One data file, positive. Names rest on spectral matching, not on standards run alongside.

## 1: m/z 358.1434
293.1484  3
215.1393  5 C10H19N2O3+
215.0852  4
201.1237  3
200.1399  3
167.0815  27 C8H11N2O2+
123.0419  3
120.0810  9 C8H10N+
117.0741  5
116.0707  100 C5H10NO2+
86.0965  13 C5H12N+
84.0809  3
70.0654  20 C4H8N+
56.0499  3
What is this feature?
C15H24N3O5S+; most likely C15H23N3O5S as [M+H]+. No structure assigned. (p = 0.92). RT 145 s.
Chance of each structure: CSCCC(NC(=O)C1CCC(=O)N1)C(=O)N1CCCC1C(=O)O as [M+H]+ (in silico), p=0.20; Glu-Met-Pro, CSCCC(NC(=O)C(N)CCC(=O)O)C(=O)N1CCCC1C(=O)O as [M+H-H2O]+, p=0.05; something else, p=0.75

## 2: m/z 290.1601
290.1603  7 precursor
273.1331  12 C13H21O6+ (NH3 lost)
227.1278  22 C12H19O4+ (CH5NO2 lost)
185.1174  12 C10H17O3+
170.0893  10
169.0860  100 C9H13O3+
167.1066  15 C10H15O2+
139.1121  16 C9H15O+
127.0756  37 C7H11O2+
123.0805  10 C8H11O+
121.1015  11 C9H13+
111.0442  19 C6H7O2+
109.0649  19 C7H9O+
101.0598  21 C5H9O2+
Annotation?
The ion is C13H24NO6+. (p = 0.99). RT 147 s.

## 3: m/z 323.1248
267.9226  8
166.0862  37 C9H12NO2+
158.0448  7 C6H8NO4+
130.0501  7 C5H8NO3+
123.0807  10 C8H11O+
121.0842  11
120.0810  100 C8H10N+
101.0596  10 C5H9O2+
97.0650  10 C6H9O+
88.0394  19 C3H6NO2+
86.0964  7 C5H12N+
84.0809  13 C5H10N+
70.0655  8 C4H8N+
70.0290  17 C3H4NO+
Identity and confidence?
C15H19N2O6+; most likely C15H18N2O6 as [M+H]+. No structure assigned. Likely class: Carboxylic acids and derivatives. (p = 0.96). RT 151 s.
Chance of each structure for C15H18N2O6 [M+H]+: CC(=O)NC(CC(=O)O)C(=O)NC(Cc1ccccc1)C(=O)O (in silico), p=0.21; something else, p=0.79

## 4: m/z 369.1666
369.1660  2 precursor
367.1790  2
264.1229  8 C14H18NO4+
189.1237  10 C8H17N2O3+
182.0532  12
181.0497  100 C9H9O4+
177.0550  4
171.1131  4
171.0659  2
136.0761  2
129.1024  12 C6H13N2O+
120.0810  2
86.0965  3
84.0809  4
Best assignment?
C17H25N2O7+; most likely C17H24N2O7 as [M+H]+. No structure assigned. Likely class: Carboxylic acids and derivatives. (p = 0.99). RT 152 s.
Chance of each structure for C17H24N2O7 [M+H]+: COc1cc(C(=O)NCCCCC(NC(C)=O)C(=O)O)cc(OC)c1O (in silico), p=0.21; something else, p=0.79

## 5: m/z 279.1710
279.1704  6 precursor
169.0860  6 C9H13O3+
166.0864  8 C9H12NO2+
149.0233  4 C8H5O3+
125.0599  6 C7H9O2+
123.0806  8 C8H11O+
121.0843  9
120.0810  100 C8H10N+
115.0755  11 C6H11O2+
101.0598  9 C5H9O2+
97.0649  14 C6H9O+
91.8891  5
86.0965  51 C5H12N+
80.9480  5
Annotation?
C15H23N2O3+; most likely C15H22N2O3 as [M+H]+. No structure assigned. (p = 0.93). RT 155 s.

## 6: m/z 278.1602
215.1277  7 C11H19O4+ (CH5NO2 lost)
169.0860  9 C9H13O3+
143.0705  11 C7H11O3+
125.0599  39 C7H9O2+
123.0806  11 C8H11O+
120.0810  7
116.0787  7
115.0755  91 C6H11O2+
101.0598  13 C5H9O2+
98.0682  7
97.0648  100 C6H9O+
86.0965  16
69.0702  13 C5H9+
55.0547  6 C4H7+
Best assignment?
C12H24NO6+; most likely C12H20O6 as [M+NH4]+. No structure assigned. (p = 0.91). RT 157 s.

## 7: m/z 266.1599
231.1231  7 C11H19O5+ (H2O + NH3 lost)
181.1222  7
173.1172  6 C9H17O3+ (C2H7NO3 lost)
141.0912  6 C8H13O2+
124.0842  9
123.0806  100 C8H11O+
121.1013  56 C9H13+
113.0597  8 C6H9O2+
101.0598  69 C5H9O2+
99.0441  17 C5H7O2+
97.0648  8 C6H9O+
71.0495  14 C4H7O+
59.0496  31 C3H7O+
57.0340  9 C3H5O+
Identity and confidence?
C11H24NO6+; most likely C11H20O6 as [M+NH4]+. No structure assigned. (p = 0.92). RT 158 s.

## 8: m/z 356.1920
271.2363  4
209.0793  6
164.1362  8
163.1329  100 C8H19O3+
141.0186  20 C6H5O4+
116.0708  6
107.0704  35 C4H11O3+
101.0961  11 C6H13O+
91.8888  8
90.9766  10
89.0597  32 C4H9O2+
85.0283  4 C4H5O2+
57.0704  4 C4H9+
55.0547  7 C4H7+
Best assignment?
C14H30NO9+; most likely C14H26O9 as [M+NH4]+. No structure assigned. Likely class: Organooxygen compounds. (p = 0.97). RT 159 s.
Chance of each structure for C14H26O9 [M+NH4]+: CCCCOCCOCCOC1OC(C(=O)O)C(O)C(O)C1O (in silico), p=0.22; something else, p=0.78

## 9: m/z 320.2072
139.0756  16 C8H11O2+
127.0757  12 C7H11O2+
123.0807  22 C8H11O+
115.0756  6 C6H11O2+
114.0633  9
113.0598  100 C6H9O2+
111.0807  10 C7H11O+
109.0650  8 C7H9O+
101.0598  21 C5H9O2+
99.0806  13 C6H11O+
97.0648  8 C6H9O+
91.8891  6
85.0649  7 C5H9O+
74.0968  10
What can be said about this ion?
C15H30NO6+; most likely C15H26O6 as [M+NH4]+. No structure assigned. (p = 0.93). RT 164 s.
Chance of each structure for C15H26O6 [M+NH4]+: CC1(C)OCC(C2OC(C)(C)OC2C2COC(C)(C)O2)O1, p=0.21; something else, p=0.79

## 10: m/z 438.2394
438.2384  23 precursor
293.2057  12
292.2019  60 C16H26N3O2+
275.1751  25 C16H23N2O2+
221.1284  15 C12H17N2O2+
205.1059  9
204.1022  100 C12H14NO2+
203.1180  5 C12H15N2O+
201.0549  8
148.0478  6
147.0443  88 C9H7O2+
120.0812  8
72.0810  33 C4H10N+
70.0655  10
What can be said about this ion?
Level 3: C25H31N3O4 | [M+H]+ | Dicoumaroyl Spermidine or isomer | O=C(C=Cc1ccc(O)cc1)NCCCCNCCCNC(=O)C=Cc1ccc(O)cc1. RT 164 s.

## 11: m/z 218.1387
202.1161  10
201.1126  100 C10H17O4+ (NH3 lost)
184.1055  5
183.1020  41 C10H15O3+ (H2O + NH3 lost)
165.0912  23 C10H13O2+ (2 H2O + NH3 lost)
155.1068  47 C9H15O2+ (CH5NO2 lost)
147.0441  4
138.0997  4
137.0965  39 C9H13O+ (CH7NO3 lost)
119.0858  5 C9H11+ (CH9NO4 lost)
114.0633  5
113.0599  67 C6H9O2+
109.1014  16 C8H13+
95.0856  6 C7H11+
Best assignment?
C10H20NO4+; most likely C10H16O4 as [M+NH4]+. No structure assigned. (p = 0.98). RT 169 s.

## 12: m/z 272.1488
255.1227  37 C13H19O5+ (NH3 lost)
239.1276  16
209.1171  19 C12H17O3+ (CH5NO2 lost)
183.0632  17
167.1069  89 C10H15O2+
139.0734  12
123.1170  14 C9H15+
123.0806  20 C8H11O+
121.1017  15 C9H13+
111.0442  100 C6H7O2+
109.0650  26 C7H9O+
97.0648  19 C6H9O+
90.9767  16
74.0967  71
Best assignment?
The ion is C13H22NO5+. (p = 1.00). RT 169 s.

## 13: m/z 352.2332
205.0975  18
131.0706  50 C6H11O3+
123.0807  55 C8H11O+
120.0809  50
113.0598  84 C6H9O2+
111.0806  32 C7H11O+
101.0598  56 C5H9O2+
99.0441  48 C5H7O2+
97.0648  100 C6H9O+
95.0855  32 C7H11+
71.0494  22 C4H7O+
69.0702  20 C5H9+
59.0496  32 C3H7O+
57.0340  20 C3H5O+
Identity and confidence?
The ion is C16H34NO7+. Likely class: Organooxygen compounds. (p = 0.96). RT 170 s.

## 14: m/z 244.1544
227.1277  12 C12H19O4+ (NH3 lost)
209.1177  12 C12H17O3+ (H2O + NH3 lost)
181.1227  14 C11H17O2+ (CH5NO2 lost)
169.0860  54 C9H13O3+ (C3H9NO lost)
168.1101  13
167.1068  100 C10H15O2+ (C2H7NO2 lost)
149.0964  57 C10H13O+ (C2H9NO3 lost)
139.1122  17 C9H15O+
123.0806  91 C8H11O+
121.1014  93 C9H13+
113.0598  12 C6H9O2+
109.0650  49 C7H9O+
107.0857  17 C8H11+
93.0700  13 C7H9+
Identity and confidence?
The ion is C12H22NO4+. (p = 1.00). RT 172 s.

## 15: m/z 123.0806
123.0806  100 precursor
112.0394  2
105.0699  2
100.0244  8
96.0444  3
95.0855  5 C7H11+ (CO lost)
88.0232  23
83.0604  2
81.0701  3 C6H9+ (C2H2O lost)
80.0345  2
79.0180  53 C5H3O+ (C3H8 lost)
70.0129  10
67.0546  3 C5H7+ (C3H4O lost)
56.9653  11
What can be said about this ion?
C8H11O+; most likely C8H10O as [M+H]+. No structure assigned. (p = 0.99). RT 172 s.

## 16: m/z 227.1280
209.1653  13
191.1071  15 C12H15O2+ (2 H2O lost)
169.0860  45 C9H13O3+ (C3H6O lost)
167.1068  12 C10H15O2+ (C2H4O2 lost)
163.1118  13 C11H15O+ (CH2O2 + H2O lost)
149.0963  33 C10H13O+ (C2H6O3 lost)
135.0806  15 C9H11O+ (C3H8O3 lost)
123.0806  100 C8H11O+
121.1014  37 C9H13+
113.0598  19 C6H9O2+
111.0441  14 C6H7O2+
109.0649  47 C7H9O+
100.1121  36
90.9767  46
Which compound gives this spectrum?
C12H19O4+; most likely C12H18O4 as [M+H]+. No structure assigned. (p = 0.90). RT 173 s.

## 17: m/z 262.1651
227.1274  12 C12H19O4+ (H2O + NH3 lost)
167.1068  23 C10H15O2+ (C2H9NO3 lost)
139.1122  10 C9H15O+
127.0756  59 C7H11O2+
125.0964  9 C8H13O+
123.0807  10 C8H11O+
121.1013  15 C9H13+
113.0598  40 C6H9O2+
109.0649  16 C7H9O+
99.0805  100 C6H11O+
91.8896  10
83.0493  9 C5H7O+
81.0700  10 C6H9+
57.0340  20 C3H5O+
Which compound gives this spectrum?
C12H24NO5+; most likely C12H20O5 as [M+NH4]+. No structure assigned. (p = 0.95). RT 174 s.

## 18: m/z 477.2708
435.6643  9
372.4214  9
263.1385  46 C14H19N2O3+
215.1389  45 C10H19N2O3+
215.1291  9
187.1444  100 C9H19N2O2+
147.1172  10 C11H15+
141.1019  8 C7H13N2O+
126.0223  19
120.0810  81 C8H10N+
116.0707  46 C5H10NO2+
86.0965  14 C5H12N+
84.0813  9 C5H10N+
70.0654  16 C4H8N+
Identity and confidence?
C24H37N4O6+; most likely C24H36N4O6 as [M+H]+. No structure assigned. (p = 0.95). RT 174 s.
Chance of each structure for C24H36N4O6 [M+H]+: CCC(C)C(NC(=O)C(N)C(C)O)C(=O)NC(Cc1ccccc1)C(=O)N1CCCC1C(=O)O (in silico), p=0.19; CC(C)CC(NC(=O)C(N)C(C)O)C(=O)NC(Cc1ccccc1)C(=O)N1CCCC1C(=O)O (in silico), p=0.03; something else, p=0.78

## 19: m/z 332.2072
170.0896  11
169.0860  100 C9H13O3+
153.0913  11 C9H13O2+
127.0755  13 C7H11O2+
123.0806  24 C8H11O+
113.0599  32 C6H9O2+
111.0806  22 C7H11O+
109.0650  44 C7H9O+
101.0599  20 C5H9O2+
99.0442  20 C5H7O2+
97.0648  25 C6H9O+
91.8904  12
81.0700  12 C6H9+
74.0967  16
Best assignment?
The ion is C16H30NO6+. (p = 0.93). RT 176 s.

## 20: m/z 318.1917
179.1070  13
169.0858  13 C9H13O3+
141.0914  9 C8H13O2+
123.0807  28 C8H11O+
115.0756  16 C6H11O2+
113.0598  13 C6H9O2+
111.0442  9 C6H7O2+
109.1014  13 C8H13+
109.0651  9 C7H9O+
107.0858  8 C8H11+
101.0599  10 C5H9O2+
99.0803  9 C6H11O+
97.0647  31 C6H9O+
74.0967  100
Identity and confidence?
The ion is C15H28NO6+. (p = 0.95). RT 177 s.

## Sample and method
Sample origin: Mus musculus
Instrument: Q Exactive
Sample: treatment: mono-colonized with Acinetobacter lwoffii; material: feces
Data set: Mono-Colonized GF Reporter Mice
